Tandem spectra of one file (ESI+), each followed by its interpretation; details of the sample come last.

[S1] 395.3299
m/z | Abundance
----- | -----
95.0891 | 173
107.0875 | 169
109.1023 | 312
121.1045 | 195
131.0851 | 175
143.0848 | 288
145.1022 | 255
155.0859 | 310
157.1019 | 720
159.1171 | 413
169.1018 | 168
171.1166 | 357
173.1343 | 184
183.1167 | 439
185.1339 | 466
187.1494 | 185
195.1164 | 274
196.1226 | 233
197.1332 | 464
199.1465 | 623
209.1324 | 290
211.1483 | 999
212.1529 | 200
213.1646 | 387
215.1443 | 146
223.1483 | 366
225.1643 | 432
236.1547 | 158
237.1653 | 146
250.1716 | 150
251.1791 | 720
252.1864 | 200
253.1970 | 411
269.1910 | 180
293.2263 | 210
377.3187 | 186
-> The ion is C28H43O+. Class: Steroids and steroid derivatives. RT 7.2 min.
Annotated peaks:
  m/z 109.1023 C8H13+
  m/z 131.0851 C10H11+
  m/z 145.1022 C11H13+
  m/z 155.0859 C12H11+
  m/z 157.1019 C12H13+
  m/z 159.1171 C12H15+
  m/z 169.1018 C13H13+
  m/z 171.1166 C13H15+
  m/z 183.1167 C14H15+
  m/z 185.1339 C14H17+
  m/z 187.1494 C14H19+
  m/z 195.1164 C15H15+
  m/z 197.1332 C15H17+
  m/z 209.1324 C16H17+
  m/z 211.1483 C16H19+
  m/z 213.1646 C16H21+
  m/z 215.1443 C15H19O+
  m/z 223.1483 C17H19+
  m/z 225.1643 C17H21+
  m/z 237.1653 C18H21+
  m/z 250.1716 C19H22+•
  m/z 251.1791 C19H23+
  m/z 252.1864 C19H24+•
  m/z 253.1970 C19H25+
  m/z 269.1910 C19H25O+
  m/z 293.2263 C22H29+

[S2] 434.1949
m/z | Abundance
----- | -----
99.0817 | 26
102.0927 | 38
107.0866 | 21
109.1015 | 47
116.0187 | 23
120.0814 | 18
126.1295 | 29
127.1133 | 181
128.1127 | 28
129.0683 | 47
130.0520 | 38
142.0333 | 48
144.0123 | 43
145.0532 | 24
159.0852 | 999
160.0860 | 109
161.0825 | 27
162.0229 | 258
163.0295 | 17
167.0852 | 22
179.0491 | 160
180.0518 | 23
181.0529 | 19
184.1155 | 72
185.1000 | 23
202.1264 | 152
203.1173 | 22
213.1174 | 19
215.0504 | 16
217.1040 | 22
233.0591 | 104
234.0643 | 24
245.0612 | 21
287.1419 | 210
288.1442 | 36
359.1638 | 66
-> Likely formula C18H31N3O7S ([M+H]+, ion C18H32N3O7S+). Class: Carboxylic acids and derivatives. RT 3.4 min.
Candidates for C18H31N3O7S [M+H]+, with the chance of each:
  0.21 CCCCCC(=O)CCSCC(NC(=O)CCC(N)C(=O)O)C(=O)NCC(=O)O (in silico)
  0.79 not listed
Annotated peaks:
  m/z 109.1015 C8H13+
  m/z 127.1133 C8H15O+
  m/z 142.0333 C6H8NOS+
  m/z 144.0123 C5H6NO2S+
  m/z 159.0852 C8H15OS+
  m/z 162.0229 C5H8NO3S+
  m/z 184.1155 C10H18NS+
  m/z 202.1264 C10H20NOS+
  m/z 359.1638 C16H27N2O5S+ (C2H5NO2 lost)

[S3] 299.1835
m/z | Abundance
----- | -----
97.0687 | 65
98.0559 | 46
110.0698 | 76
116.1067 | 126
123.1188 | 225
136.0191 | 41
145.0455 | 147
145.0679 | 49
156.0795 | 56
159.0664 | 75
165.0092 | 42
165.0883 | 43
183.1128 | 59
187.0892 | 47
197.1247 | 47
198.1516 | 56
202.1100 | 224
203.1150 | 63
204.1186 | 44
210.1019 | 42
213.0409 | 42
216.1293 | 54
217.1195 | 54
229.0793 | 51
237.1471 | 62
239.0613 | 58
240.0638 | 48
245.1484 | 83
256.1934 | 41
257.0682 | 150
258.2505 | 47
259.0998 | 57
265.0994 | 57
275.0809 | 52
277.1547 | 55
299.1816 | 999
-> No annotation. RT 3.6 min.

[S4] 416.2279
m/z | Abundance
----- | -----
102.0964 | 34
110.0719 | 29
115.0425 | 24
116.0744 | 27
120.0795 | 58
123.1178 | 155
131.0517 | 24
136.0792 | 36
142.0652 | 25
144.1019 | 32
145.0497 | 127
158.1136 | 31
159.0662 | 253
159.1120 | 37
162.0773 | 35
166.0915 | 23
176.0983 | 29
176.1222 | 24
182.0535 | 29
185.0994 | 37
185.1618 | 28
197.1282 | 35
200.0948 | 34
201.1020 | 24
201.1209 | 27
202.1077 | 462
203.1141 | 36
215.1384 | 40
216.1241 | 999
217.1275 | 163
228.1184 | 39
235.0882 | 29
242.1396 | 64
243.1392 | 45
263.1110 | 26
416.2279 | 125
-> Likely formula C20H33NO8 ([M+H]+, ion C20H34NO8+). RT 2.8 min.
Candidates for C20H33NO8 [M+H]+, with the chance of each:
  0.17 COC(=O)CCC(=O)OCCN1C(C)(C)CC(OC(=O)CCC(=O)O)CC1(C)C (in silico)
  0.83 not listed
Annotated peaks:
  m/z 123.1178 C9H15+
  m/z 145.0497 C6H9O4+
  m/z 159.0662 C7H11O4+
  m/z 202.1077 C9H16NO4+
  m/z 216.1241 C10H18NO4+
  m/z 242.1396 C12H20NO4+
  m/z 416.2279 precursor

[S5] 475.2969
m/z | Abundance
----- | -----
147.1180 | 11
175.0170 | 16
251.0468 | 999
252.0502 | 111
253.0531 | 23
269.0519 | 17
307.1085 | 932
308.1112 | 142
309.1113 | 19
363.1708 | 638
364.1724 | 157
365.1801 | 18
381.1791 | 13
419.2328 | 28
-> Likely formula C28H43O4P ([M+H]+, ion C28H44O4P+). RT 7.0 min.
Candidates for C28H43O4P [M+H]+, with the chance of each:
  0.30 bis(2,4-ditert-butylphenyl) hydrogen phosphate, CC(C)(C)c1ccc(OP(=O)(O)Oc2ccc(C(C)(C)C)cc2C(C)(C)C)c(C(C)(C)C)c1
  0.07 bis(2,6-ditert-butylphenyl) hydrogen phosphate, CC(C)(C)c1cccc(C(C)(C)C)c1OP(=O)(O)Oc1c(C(C)(C)C)cccc1C(C)(C)C
  0.04 CC(C)(C)CC(C)(C)c1ccc(OP(=O)(O)Oc2ccc(C(C)(C)CC(C)(C)C)cc2)cc1
  0.03 bis(3,5-ditert-butylphenyl) hydrogen phosphate, CC(C)(C)c1cc(OP(=O)(O)Oc2cc(C(C)(C)C)cc(C(C)(C)C)c2)cc(C(C)(C)C)c1
  0.56 not listed
Annotated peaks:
  m/z 251.0468 C12H12O4P+
  m/z 307.1085 C16H20O4P+
  m/z 363.1708 C20H28O4P+

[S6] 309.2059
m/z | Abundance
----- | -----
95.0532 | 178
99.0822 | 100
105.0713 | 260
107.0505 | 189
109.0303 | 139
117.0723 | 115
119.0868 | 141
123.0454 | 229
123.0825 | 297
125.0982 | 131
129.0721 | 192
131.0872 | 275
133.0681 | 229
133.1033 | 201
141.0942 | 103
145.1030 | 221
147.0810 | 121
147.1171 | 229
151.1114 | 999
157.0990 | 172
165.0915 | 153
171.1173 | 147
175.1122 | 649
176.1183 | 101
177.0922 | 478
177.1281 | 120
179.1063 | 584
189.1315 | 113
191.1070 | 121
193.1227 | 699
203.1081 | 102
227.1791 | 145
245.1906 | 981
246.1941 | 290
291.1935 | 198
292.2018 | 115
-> The ion is C18H29O4+. RT 5.5 min.
Annotated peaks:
  m/z 105.0713 C8H9+
  m/z 107.0505 C7H7O+
  m/z 119.0868 C9H11+
  m/z 123.0454 C7H7O2+
  m/z 147.0810 C10H11O+
  m/z 147.1171 C11H15+
  m/z 151.1114 C10H15O+
  m/z 165.0915 C10H13O2+
  m/z 175.1122 C12H15O+
  m/z 177.0922 C11H13O2+
  m/z 177.1281 C12H17O+
  m/z 179.1063 C11H15O2+
  m/z 191.1070 C12H15O2+
  m/z 193.1227 C12H17O2+
  m/z 227.1791 C17H23+ (CH6O4 lost)
  m/z 245.1906 C17H25O+ (CH2O2 + H2O lost)

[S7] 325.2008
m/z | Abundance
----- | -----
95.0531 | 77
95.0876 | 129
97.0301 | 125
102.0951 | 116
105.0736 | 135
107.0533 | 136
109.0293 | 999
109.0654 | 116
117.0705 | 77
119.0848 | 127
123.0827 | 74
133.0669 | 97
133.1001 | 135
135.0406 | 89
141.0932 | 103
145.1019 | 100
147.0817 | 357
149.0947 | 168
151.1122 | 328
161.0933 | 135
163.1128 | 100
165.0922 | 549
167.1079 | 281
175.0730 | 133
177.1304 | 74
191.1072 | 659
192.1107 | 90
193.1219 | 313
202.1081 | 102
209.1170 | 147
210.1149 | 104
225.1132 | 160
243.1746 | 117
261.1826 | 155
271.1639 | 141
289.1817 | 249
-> The ion is C18H29O5+. RT 5.0 min.
Annotated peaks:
  m/z 109.0293 C6H5O2+
  m/z 109.0654 C7H9O+
  m/z 117.0705 C9H9+
  m/z 145.1019 C11H13+
  m/z 147.0817 C10H11O+
  m/z 151.1122 C10H15O+
  m/z 163.1128 C11H15O+
  m/z 165.0922 C10H13O2+
  m/z 167.1079 C10H15O2+
  m/z 191.1072 C12H15O2+
  m/z 193.1219 C12H17O2+
  m/z 209.1170 C12H17O3+
  m/z 225.1132 C12H17O4+
  m/z 243.1746 C17H23O+ (CH6O4 lost)
  m/z 289.1817 C18H25O3+ (2 H2O lost)

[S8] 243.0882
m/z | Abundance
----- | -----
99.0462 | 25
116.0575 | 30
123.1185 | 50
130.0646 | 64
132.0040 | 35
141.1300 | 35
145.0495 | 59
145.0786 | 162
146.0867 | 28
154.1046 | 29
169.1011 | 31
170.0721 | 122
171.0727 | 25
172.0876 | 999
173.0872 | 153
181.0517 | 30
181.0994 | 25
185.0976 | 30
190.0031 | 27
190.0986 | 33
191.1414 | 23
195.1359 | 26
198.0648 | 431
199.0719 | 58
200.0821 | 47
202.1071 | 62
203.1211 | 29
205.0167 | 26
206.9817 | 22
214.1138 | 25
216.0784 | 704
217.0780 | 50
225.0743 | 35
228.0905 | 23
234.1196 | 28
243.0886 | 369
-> Neutral formula C12H10N4O2 ([M+H]+); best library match lumichrome, SMILES Cc1cc2nc3nc(O)nc(O)c3nc2cc1C. Belongs to Organoheterocyclic compounds / Pteridines and derivatives. RT 3.3 min.
Annotated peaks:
  m/z 130.0646 C9H8N+
  m/z 170.0721 C10H8N3+ (C2H3NO2 lost)
  m/z 172.0876 C10H10N3+ (C2HNO2 lost)
  m/z 200.0821 C11H10N3O+ (HNCO lost)
  m/z 216.0784 C11H10N3O2+ (HCN lost)
  m/z 243.0886 precursor

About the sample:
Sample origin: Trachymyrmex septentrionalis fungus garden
Mass spectrometer: maXis
Study design: Fungus garden of the leafcutter-like ant Trachymyrmex septentrionalis was deconstructed into fungus garden samples, corn flour substrate, ant trash and ants. Extracts were profiled by LC-MS/MS to map the chemistry of each component.
Material: fungus garden
Method: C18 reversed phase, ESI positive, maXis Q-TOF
Extract: dichloromethane:methanol 2:1
Dataset: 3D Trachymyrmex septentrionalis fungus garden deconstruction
